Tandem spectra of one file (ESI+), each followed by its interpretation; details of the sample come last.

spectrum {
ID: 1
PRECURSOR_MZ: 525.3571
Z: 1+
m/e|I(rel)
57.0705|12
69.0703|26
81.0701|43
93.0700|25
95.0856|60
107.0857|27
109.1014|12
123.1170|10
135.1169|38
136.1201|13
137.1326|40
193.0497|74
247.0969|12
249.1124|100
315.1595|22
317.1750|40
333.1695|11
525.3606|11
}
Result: Ion formula probably C33H49O5+. Estimated probability 0.53. tR 7.6 min.
Annotated peaks: 57.0705 C4H9+; 69.0703 C5H9+; 81.0701 C6H9+; 93.0700 C7H9+; 95.0856 C7H11+; 107.0857 C8H11+; 109.1014 C8H13+; 123.1170 C9H15+; 137.1326 C10H17+; 193.0497 C10H9O4+; 247.0969 C14H15O4+; 249.1124 C14H17O4+; 315.1595 C19H23O4+; 317.1750 C19H25O4+; 333.1695 C19H25O5+; 525.3606 precursor

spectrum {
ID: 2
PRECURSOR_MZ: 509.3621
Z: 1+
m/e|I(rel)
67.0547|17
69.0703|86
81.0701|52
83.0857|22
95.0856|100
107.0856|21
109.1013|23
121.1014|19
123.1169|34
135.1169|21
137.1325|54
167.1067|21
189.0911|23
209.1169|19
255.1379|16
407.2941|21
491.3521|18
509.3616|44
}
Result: Ion formula probably C33H49O4+. Estimated probability 0.69. tR 8.0 min.
Annotated peaks: 67.0547 C5H7+; 69.0703 C5H9+; 81.0701 C6H9+; 83.0857 C6H11+; 95.0856 C7H11+; 107.0856 C8H11+; 109.1013 C8H13+; 123.1169 C9H15+; 137.1325 C10H17+; 167.1067 C10H15O2+; 189.0911 C12H13O2+; 209.1169 C12H17O3+; 255.1379 C17H19O2+; 407.2941 C28H39O2+; 491.3521 C33H47O3+ (H2O lost); 509.3616 precursor

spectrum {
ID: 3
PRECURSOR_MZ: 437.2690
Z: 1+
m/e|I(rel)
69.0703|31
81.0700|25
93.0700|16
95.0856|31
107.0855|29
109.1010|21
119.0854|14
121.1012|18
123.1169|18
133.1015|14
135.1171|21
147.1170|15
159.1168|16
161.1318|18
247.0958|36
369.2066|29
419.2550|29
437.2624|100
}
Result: Not annotated. tR 7.9 min.

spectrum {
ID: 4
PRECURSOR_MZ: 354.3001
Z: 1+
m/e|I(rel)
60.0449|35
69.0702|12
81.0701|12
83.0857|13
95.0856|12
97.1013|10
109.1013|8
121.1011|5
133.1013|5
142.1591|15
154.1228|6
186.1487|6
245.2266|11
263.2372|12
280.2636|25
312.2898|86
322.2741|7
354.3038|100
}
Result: Unassigned. tR 8.3 min.

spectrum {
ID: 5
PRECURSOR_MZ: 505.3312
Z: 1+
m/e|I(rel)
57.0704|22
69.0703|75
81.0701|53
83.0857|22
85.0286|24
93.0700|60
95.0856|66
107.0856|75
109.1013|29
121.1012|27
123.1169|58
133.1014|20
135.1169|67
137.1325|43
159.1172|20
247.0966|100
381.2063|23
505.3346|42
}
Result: Ion formula probably C33H45O4+. Estimated probability 0.80. tR 7.7 min.
Annotated peaks: 57.0704 C4H9+; 69.0703 C5H9+; 81.0701 C6H9+; 83.0857 C6H11+; 85.0286 C4H5O2+; 93.0700 C7H9+; 95.0856 C7H11+; 107.0856 C8H11+; 109.1013 C8H13+; 123.1169 C9H15+; 137.1325 C10H17+; 159.1172 C12H15+; 247.0966 C14H15O4+; 381.2063 C24H29O4+; 505.3346 precursor

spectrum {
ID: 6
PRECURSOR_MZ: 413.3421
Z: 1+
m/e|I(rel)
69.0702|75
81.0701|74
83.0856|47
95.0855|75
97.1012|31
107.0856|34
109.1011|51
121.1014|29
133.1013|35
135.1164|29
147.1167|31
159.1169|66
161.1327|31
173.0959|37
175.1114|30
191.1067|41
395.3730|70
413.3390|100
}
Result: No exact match. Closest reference: 7alpha-Hydroxycholesterol, CC(C)CCCC(C)C1CCC2C3C(O)C=C4CC(O)CCC4(C)C3CCC12C ([M+H-H2O]+ 385.3465), shifted by +27.9949 (+CO). (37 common, 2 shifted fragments) Ion formula C28H45O2+. The formula is firmer than the structure. tR 8.6 min.
Annotated peaks: 69.0702 C5H9+; 81.0701 C6H9+; 83.0856 C6H11+; 95.0855 C7H11+; 97.1012 C7H13+; 107.0856 C8H11+; 109.1011 C8H13+; 147.1167 C11H15+; 159.1169 C12H15+; 161.1327 C12H17+; 173.0959 C12H13O+; 175.1114 C12H15O+; 413.3390 precursor

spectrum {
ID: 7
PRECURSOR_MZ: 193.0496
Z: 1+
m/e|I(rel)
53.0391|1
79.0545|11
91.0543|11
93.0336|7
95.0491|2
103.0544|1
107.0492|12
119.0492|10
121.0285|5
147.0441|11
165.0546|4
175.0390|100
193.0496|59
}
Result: The ion is C10H9O4+. Estimated probability 1.00. tR 8.7 min.
Annotated peaks: 79.0545 C6H7+; 91.0543 C7H7+; 93.0336 C6H5O+; 107.0492 C7H7O+ (C3H2O3 lost); 119.0492 C8H7O+ (C2H2O3 lost); 121.0285 C7H5O2+ (C3H4O2 lost); 147.0441 C9H7O2+ (CH2O2 lost); 165.0546 C9H9O3+ (CO lost); 175.0390 C10H7O3+ (H2O lost); 193.0496 precursor

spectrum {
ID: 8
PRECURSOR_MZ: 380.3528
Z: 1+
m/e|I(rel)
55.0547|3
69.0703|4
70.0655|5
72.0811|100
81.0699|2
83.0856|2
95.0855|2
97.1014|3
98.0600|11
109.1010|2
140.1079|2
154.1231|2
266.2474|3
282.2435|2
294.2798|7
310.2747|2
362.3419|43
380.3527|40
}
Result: The ion is C24H46NO2+. Estimated probability 1.00. tR 8.4 min.
Annotated peaks: 69.0703 C5H9+; 70.0655 C4H8N+; 72.0811 C4H10N+; 98.0600 C5H8NO+; 294.2798 C19H36NO+ (C5H10O lost); 362.3419 C24H44NO+ (H2O lost); 380.3527 precursor

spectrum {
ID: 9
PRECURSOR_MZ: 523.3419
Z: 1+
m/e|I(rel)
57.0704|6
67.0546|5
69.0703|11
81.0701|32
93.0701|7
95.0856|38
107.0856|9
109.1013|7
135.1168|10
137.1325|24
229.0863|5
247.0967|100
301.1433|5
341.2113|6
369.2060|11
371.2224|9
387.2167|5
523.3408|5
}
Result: Ion formula probably C33H47O5+. This ion alone may not settle the call. Estimated probability 0.85. tR 8.0 min.
Annotated peaks: 57.0704 C4H9+; 67.0546 C5H7+; 69.0703 C5H9+; 81.0701 C6H9+; 93.0701 C7H9+; 95.0856 C7H11+; 107.0856 C8H11+; 109.1013 C8H13+; 137.1325 C10H17+; 229.0863 C14H13O3+; 247.0967 C14H15O4+; 301.1433 C18H21O4+; 341.2113 C22H29O3+; 369.2060 C23H29O4+; 371.2224 C23H31O4+; 387.2167 C23H31O5+; 523.3408 precursor

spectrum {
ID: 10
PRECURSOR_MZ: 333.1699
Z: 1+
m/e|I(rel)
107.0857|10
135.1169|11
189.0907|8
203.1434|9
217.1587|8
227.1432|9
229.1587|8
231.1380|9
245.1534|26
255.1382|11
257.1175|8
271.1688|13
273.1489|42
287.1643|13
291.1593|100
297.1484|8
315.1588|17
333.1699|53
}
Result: The ion is C19H25O5+. Estimated probability 1.00. tR 8.5 min.
Annotated peaks: 107.0857 C8H11+; 189.0907 C12H13O2+; 203.1434 C14H19O+; 217.1587 C15H21O+; 227.1432 C16H19O+; 229.1587 C16H21O+; 231.1380 C15H19O2+; 245.1534 C16H21O2+ (C3H4O3 lost); 255.1382 C17H19O2+ (C2H6O3 lost); 257.1175 C16H17O3+ (C3H8O2 lost); 271.1688 C18H23O2+ (CH2O3 lost); 273.1489 C17H21O3+ (C2H4O2 lost); 287.1643 C18H23O3+ (CH2O2 lost); 291.1593 C17H23O4+ (C2H2O lost); 297.1484 C19H21O3+ (2 H2O lost); 315.1588 C19H23O4+ (H2O lost); 333.1699 precursor

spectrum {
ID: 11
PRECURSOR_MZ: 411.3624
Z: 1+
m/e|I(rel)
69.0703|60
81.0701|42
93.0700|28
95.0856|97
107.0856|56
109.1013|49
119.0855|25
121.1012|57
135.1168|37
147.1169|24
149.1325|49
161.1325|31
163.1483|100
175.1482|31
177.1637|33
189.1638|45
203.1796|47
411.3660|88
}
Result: Not annotated. tR 7.7 min.

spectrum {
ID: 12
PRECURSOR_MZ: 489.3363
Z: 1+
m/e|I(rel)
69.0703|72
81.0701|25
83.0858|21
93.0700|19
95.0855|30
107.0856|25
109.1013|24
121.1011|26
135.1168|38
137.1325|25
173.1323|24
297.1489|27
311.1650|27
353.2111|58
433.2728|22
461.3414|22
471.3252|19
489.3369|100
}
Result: Ion formula probably C33H45O3+. Estimated probability 0.69. tR 8.2 min.
Annotated peaks: 69.0703 C5H9+; 81.0701 C6H9+; 83.0858 C6H11+; 93.0700 C7H9+; 95.0855 C7H11+; 107.0856 C8H11+; 109.1013 C8H13+; 137.1325 C10H17+; 173.1323 C13H17+; 297.1489 C19H21O3+; 311.1650 C20H23O3+; 353.2111 C23H29O3+; 433.2728 C29H37O3+ (C4H8 lost); 461.3414 C32H45O2+ (CO lost); 471.3252 C33H43O2+ (H2O lost); 489.3369 precursor

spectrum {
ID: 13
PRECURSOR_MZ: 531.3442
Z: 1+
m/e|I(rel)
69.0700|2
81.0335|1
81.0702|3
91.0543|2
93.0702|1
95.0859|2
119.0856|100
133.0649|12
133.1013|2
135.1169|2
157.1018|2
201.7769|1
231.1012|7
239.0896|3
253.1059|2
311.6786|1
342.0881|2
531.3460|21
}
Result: No confident match or formula. tR 8.0 min.

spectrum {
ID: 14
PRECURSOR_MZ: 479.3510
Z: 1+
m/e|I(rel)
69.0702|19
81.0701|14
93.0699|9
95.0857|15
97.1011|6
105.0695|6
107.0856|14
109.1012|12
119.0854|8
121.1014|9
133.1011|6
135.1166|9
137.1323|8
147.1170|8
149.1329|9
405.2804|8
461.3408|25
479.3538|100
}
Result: Precursor ion composition C32H47O3+; no structure assigned. tR 8.2 min.
Annotated peaks: 69.0702 C5H9+; 81.0701 C6H9+; 93.0699 C7H9+; 95.0857 C7H11+; 97.1011 C7H13+; 105.0695 C8H9+; 107.0856 C8H11+; 109.1012 C8H13+; 119.0854 C9H11+; 137.1323 C10H17+; 147.1170 C11H15+; 149.1329 C11H17+; 461.3408 C32H45O2+ (H2O lost); 479.3538 precursor

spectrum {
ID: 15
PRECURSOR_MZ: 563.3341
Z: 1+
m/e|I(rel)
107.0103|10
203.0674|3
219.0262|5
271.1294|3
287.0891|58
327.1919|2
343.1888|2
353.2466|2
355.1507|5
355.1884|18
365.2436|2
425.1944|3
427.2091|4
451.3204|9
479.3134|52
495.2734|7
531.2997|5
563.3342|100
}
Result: Likely formula C33H48O6 ([M+Na]+, ion C33H48NaO6+). Estimated probability 0.92. tR 8.0 min.
Annotated peaks: 107.0103 C4H4NaO2+; 203.0674 C10H12NaO3+; 219.0262 C9H8NaO5+; 287.0891 C14H16NaO5+; 355.1507 C19H24NaO5+; 355.1884 C20H28NaO4+; 425.1944 C23H30NaO6+; 427.2091 C23H32NaO6+; 451.3204 C30H43O3+; 479.3134 C29H44NaO4+ (C4H4O2 lost); 563.3342 precursor

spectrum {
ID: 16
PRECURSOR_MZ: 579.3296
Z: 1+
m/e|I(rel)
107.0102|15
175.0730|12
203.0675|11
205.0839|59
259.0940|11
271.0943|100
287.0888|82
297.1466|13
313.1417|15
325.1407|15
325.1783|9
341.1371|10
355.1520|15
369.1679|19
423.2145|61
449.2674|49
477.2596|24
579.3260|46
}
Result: Likely formula C33H48O7 ([M+Na]+, ion C33H48NaO7+). Estimated probability 0.94. tR 8.0 min.
Annotated peaks: 107.0102 C4H4NaO2+; 175.0730 C9H12NaO2+; 203.0675 C10H12NaO3+; 205.0839 C10H14NaO3+; 259.0940 C13H16NaO4+; 271.0943 C14H16NaO4+; 287.0888 C14H16NaO5+; 297.1466 C17H22NaO3+; 313.1417 C17H22NaO4+; 325.1407 C18H22NaO4+; 325.1783 C19H26NaO3+; 355.1520 C19H24NaO5+; 369.1679 C20H26NaO5+; 423.2145 C24H32NaO5+; 579.3260 precursor

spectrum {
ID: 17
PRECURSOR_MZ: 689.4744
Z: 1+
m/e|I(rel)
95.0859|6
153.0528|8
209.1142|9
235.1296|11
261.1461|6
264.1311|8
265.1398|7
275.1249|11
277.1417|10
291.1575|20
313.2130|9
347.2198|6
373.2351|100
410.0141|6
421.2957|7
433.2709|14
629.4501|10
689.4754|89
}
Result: Not annotated. tR 8.4 min.

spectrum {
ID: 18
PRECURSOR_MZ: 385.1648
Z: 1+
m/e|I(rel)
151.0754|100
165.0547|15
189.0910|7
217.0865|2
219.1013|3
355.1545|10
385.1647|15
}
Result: The ion is C22H25O6+. Estimated probability 0.99. tR 8.5 min.
Annotated peaks: 151.0754 C9H11O2+; 165.0547 C9H9O3+; 189.0910 C12H13O2+; 355.1545 C21H23O5+ (CH2O lost); 385.1647 precursor

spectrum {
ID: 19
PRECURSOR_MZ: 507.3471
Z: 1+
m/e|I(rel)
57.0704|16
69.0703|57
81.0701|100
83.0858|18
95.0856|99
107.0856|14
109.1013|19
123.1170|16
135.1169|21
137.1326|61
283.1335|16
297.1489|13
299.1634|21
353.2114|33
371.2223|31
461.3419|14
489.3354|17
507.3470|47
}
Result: The ion is C33H47O4+. Estimated probability 0.99. tR 8.1 min.
Annotated peaks: 57.0704 C4H9+; 69.0703 C5H9+; 81.0701 C6H9+; 83.0858 C6H11+; 95.0856 C7H11+; 107.0856 C8H11+; 109.1013 C8H13+; 123.1170 C9H15+; 137.1326 C10H17+; 283.1335 C18H19O3+; 297.1489 C19H21O3+; 299.1634 C19H23O3+; 353.2114 C23H29O3+; 371.2223 C23H31O4+; 461.3419 C32H45O2+ (CH2O2 lost); 489.3354 C33H45O3+ (H2O lost); 507.3470 precursor

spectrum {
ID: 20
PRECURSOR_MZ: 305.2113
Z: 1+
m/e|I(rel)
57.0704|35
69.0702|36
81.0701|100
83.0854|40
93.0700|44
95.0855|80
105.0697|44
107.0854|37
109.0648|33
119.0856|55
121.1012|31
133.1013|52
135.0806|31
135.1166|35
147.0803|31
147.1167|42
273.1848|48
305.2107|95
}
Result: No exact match. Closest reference: FA 18:4;O ([M+H-H2O]+ 275.2006), shifted by +30.0106 (+CH2O). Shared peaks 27, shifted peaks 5. That gives C19H29O3+. The scaffold is a hypothesis. tR 7.6 min.
Annotated peaks: 69.0702 C5H9+; 81.0701 C6H9+; 83.0854 C6H11+; 93.0700 C7H9+; 95.0855 C7H11+; 105.0697 C8H9+; 107.0854 C8H11+; 109.0648 C7H9O+; 119.0856 C9H11+; 135.0806 C9H11O+; 147.0803 C10H11O+; 147.1167 C11H15+; 305.2107 precursor

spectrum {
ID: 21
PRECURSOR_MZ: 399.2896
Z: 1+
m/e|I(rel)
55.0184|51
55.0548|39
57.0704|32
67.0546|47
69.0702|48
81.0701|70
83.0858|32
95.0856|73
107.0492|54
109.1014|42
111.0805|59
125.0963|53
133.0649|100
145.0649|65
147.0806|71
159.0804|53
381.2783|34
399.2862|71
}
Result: No annotation. tR 8.4 min.

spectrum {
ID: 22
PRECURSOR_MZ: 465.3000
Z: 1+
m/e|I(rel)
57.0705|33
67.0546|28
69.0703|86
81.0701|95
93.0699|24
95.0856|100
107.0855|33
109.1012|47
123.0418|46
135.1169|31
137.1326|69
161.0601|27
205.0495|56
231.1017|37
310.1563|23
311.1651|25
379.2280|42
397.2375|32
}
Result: Ion formula probably C30H41O4+. Estimated probability 0.84. tR 8.1 min.
Annotated peaks: 57.0705 C4H9+; 67.0546 C5H7+; 69.0703 C5H9+; 81.0701 C6H9+; 93.0699 C7H9+; 95.0856 C7H11+; 107.0855 C8H11+; 109.1012 C8H13+; 137.1326 C10H17+; 161.0601 C10H9O2+; 205.0495 C11H9O4+; 231.1017 C14H15O3+; 310.1563 C20H22O3+•; 311.1651 C20H23O3+; 379.2280 C25H31O3+ (C5H10O lost); 397.2375 C25H33O4+ (C5H8 lost)

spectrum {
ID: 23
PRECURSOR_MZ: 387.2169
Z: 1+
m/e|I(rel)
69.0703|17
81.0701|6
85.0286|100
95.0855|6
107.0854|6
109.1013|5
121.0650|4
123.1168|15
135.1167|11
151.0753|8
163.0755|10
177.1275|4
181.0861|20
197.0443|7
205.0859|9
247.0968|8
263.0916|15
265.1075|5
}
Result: The ion is C23H31O5+. Estimated probability 0.99. tR 7.7 min.
Annotated peaks: 69.0703 C5H9+; 81.0701 C6H9+; 85.0286 C4H5O2+; 95.0855 C7H11+; 107.0854 C8H11+; 109.1013 C8H13+; 121.0650 C8H9O+; 123.1168 C9H15+; 151.0753 C9H11O2+; 163.0755 C10H11O2+; 177.1275 C12H17O+; 181.0861 C10H13O3+; 197.0443 C9H9O5+; 205.0859 C12H13O3+; 247.0968 C14H15O4+; 263.0916 C14H15O5+; 265.1075 C14H17O5+

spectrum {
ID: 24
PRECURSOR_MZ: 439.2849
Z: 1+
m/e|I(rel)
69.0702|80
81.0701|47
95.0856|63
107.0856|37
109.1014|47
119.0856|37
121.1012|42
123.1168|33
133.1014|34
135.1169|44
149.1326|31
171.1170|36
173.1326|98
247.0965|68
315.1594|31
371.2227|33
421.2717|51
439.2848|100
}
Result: The ion is C28H39O4+. Estimated probability 0.91. tR 8.2 min.
Annotated peaks: 69.0702 C5H9+; 81.0701 C6H9+; 95.0856 C7H11+; 107.0856 C8H11+; 109.1014 C8H13+; 119.0856 C9H11+; 123.1168 C9H15+; 149.1326 C11H17+; 171.1170 C13H15+; 173.1326 C13H17+; 247.0965 C14H15O4+; 315.1594 C19H23O4+; 371.2227 C23H31O4+ (C5H8 lost); 439.2848 precursor

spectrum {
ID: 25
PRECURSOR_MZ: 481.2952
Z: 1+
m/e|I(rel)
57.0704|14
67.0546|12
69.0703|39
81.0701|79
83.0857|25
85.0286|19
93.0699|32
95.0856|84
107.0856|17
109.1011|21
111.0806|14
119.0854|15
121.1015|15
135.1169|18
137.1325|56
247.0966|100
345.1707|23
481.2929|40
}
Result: Ion formula probably C30H41O5+. Estimated probability 0.59. tR 7.7 min.
Annotated peaks: 57.0704 C4H9+; 67.0546 C5H7+; 69.0703 C5H9+; 81.0701 C6H9+; 83.0857 C6H11+; 85.0286 C4H5O2+; 93.0699 C7H9+; 95.0856 C7H11+; 107.0856 C8H11+; 109.1011 C8H13+; 111.0806 C7H11O+; 119.0854 C9H11+; 137.1325 C10H17+; 247.0966 C14H15O4+; 345.1707 C20H25O5+; 481.2929 precursor

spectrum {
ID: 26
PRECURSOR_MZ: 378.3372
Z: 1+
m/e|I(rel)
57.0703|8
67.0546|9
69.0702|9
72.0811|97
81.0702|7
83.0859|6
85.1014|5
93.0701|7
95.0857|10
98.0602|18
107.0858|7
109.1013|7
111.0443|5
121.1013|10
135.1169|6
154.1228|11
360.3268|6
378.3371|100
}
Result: Likely formula C24H43NO2 ([M+H]+, ion C24H44NO2+). Estimated probability 0.72. tR 8.2 min.
Annotated peaks: 57.0703 C4H9+; 67.0546 C5H7+; 69.0702 C5H9+; 72.0811 C4H10N+; 81.0702 C6H9+; 83.0859 C6H11+; 85.1014 C6H13+; 93.0701 C7H9+; 95.0857 C7H11+; 98.0602 C5H8NO+; 107.0858 C8H11+; 109.1013 C8H13+; 111.0443 C6H7O2+; 154.1228 C9H16NO+; 360.3268 C24H42NO+ (H2O lost); 378.3371 precursor

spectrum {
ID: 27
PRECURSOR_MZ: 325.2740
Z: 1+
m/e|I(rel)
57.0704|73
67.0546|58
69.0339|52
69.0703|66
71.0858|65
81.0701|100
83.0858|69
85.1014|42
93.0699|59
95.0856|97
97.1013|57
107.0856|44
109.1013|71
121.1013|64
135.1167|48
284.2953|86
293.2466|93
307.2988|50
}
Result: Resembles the [M+H-H2O]+ spectrum of FA 18:1;O methyl ester (m/z 295.2632); the precursor differs by +CH2O. (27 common, 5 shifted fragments) Ion formula C20H37O3+. The link is tentative. tR 8.5 min.
Annotated peaks: 57.0704 C4H9+; 67.0546 C5H7+; 69.0703 C5H9+; 71.0858 C5H11+; 81.0701 C6H9+; 83.0858 C6H11+; 85.1014 C6H13+; 93.0699 C7H9+; 95.0856 C7H11+; 97.1013 C7H13+; 107.0856 C8H11+; 109.1013 C8H13+; 293.2466 C19H33O2+ (CH4O lost)

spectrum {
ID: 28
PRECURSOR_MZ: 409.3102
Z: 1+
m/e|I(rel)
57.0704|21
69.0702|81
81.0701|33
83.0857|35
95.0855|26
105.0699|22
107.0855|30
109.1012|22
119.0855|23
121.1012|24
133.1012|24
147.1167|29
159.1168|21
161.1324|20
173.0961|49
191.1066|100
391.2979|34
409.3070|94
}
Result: No confident match or formula. tR 7.9 min.

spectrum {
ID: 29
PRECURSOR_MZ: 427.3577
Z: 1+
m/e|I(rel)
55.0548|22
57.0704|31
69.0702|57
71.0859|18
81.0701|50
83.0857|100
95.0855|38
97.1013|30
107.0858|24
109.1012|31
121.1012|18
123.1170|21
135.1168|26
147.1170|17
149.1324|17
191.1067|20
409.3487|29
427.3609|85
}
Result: Unknown. tR 8.5 min.

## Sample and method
Source given for the study: environmental samples
Instrument: Q Exactive
Method: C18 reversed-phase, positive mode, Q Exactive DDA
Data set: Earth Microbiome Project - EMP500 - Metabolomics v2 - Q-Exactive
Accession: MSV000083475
